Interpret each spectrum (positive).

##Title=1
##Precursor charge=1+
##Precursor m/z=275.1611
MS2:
84.045 (rel. int. 67) C4H6NO+
101.073 (rel. int. 91)
111.081 (rel. int. 379) C7H11O+
112.085 (rel. int. 52)
128.109 (rel. int. 78)
129.066 (rel. int. 228) C5H9N2O2+
130.051 (rel. int. 234) C5H8NO3+
147.076 (rel. int. 271) C5H11N2O3+
148.079 (rel. int. 72)
173.057 (rel. int. 46) C6H9N2O4+
240.125 (rel. int. 82)
257.151 (rel. int. 999) C12H21N2O4+ (loss of H2O)
258.150 (rel. int. 124)
275.160 (rel. int. 190)
Annotation: Likely formula C12H22N2O5 ([M+H]+, ion C12H23N2O5+). Likely class: Carboxylic acids and derivatives. tR 125 s.
Structure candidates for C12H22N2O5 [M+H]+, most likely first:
0.30 N(2)-(3-hydroxy-3-methylhexanoyl)-glutamine, CCCC(C)(O)CC(=O)NC(CCC(N)=O)C(=O)O
0.03 5-amino-2-(3-hydroxyheptanoylamino)-5-oxopentanoic acid, CCCCC(O)CC(=O)NC(CCC(N)=O)C(=O)O (in silico)
0.67 not listed

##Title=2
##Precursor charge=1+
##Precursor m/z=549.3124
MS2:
102.073 (rel. int. 108)
111.080 (rel. int. 250) C7H11O+
128.106 (rel. int. 136)
130.049 (rel. int. 97) C5H8NO3+
147.080 (rel. int. 397) C10H11O+
211.147 (rel. int. 110) C16H19+
239.139 (rel. int. 202) C12H19N2O3+
240.118 (rel. int. 206) C7H18N3O6+
247.070 (rel. int. 101) C12H11N2O4+
257.153 (rel. int. 745) C17H21O2+
258.155 (rel. int. 130)
275.159 (rel. int. 999) C12H23N2O5+
276.168 (rel. int. 151)
371.063 (rel. int. 108)
Annotation: Ion formula C24H45N4O10+; adduct and structure open. tR 128 s.

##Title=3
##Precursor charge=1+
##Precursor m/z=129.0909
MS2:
83.085 (rel. int. 599) C6H11+ (loss of CH2O2)
87.081 (rel. int. 335) C5H11O+ (loss of C2H2O)
96.012 (rel. int. 105)
111.082 (rel. int. 440)
112.084 (rel. int. 140)
114.024 (rel. int. 149)
129.092 (rel. int. 999) C7H13O2+ (precursor)
Annotation: Likely formula C7H12O2 ([M+H]+, ion C7H13O2+). Likely class: Lactones. tR 155 s.
Structure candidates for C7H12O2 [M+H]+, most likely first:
0.19 5-propyloxolan-2-one, CCCC1CCC(=O)O1
0.04 4-methyl-4-propan-2-yloxetan-2-one, CC(C)C1(C)CC(=O)O1
0.03 5-Methylhexane-2,3-dione, CC(=O)C(=O)CC(C)C
0.74 not listed

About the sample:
Sample origin: Homo sapiens
Mass spectrometer: maXis
Treatment: personal products resumed
Method: C18 positive ESI, maXis Q-TOF
Clinical group: healthy
Time: week 9
Material: skin swab, Armpit
Project: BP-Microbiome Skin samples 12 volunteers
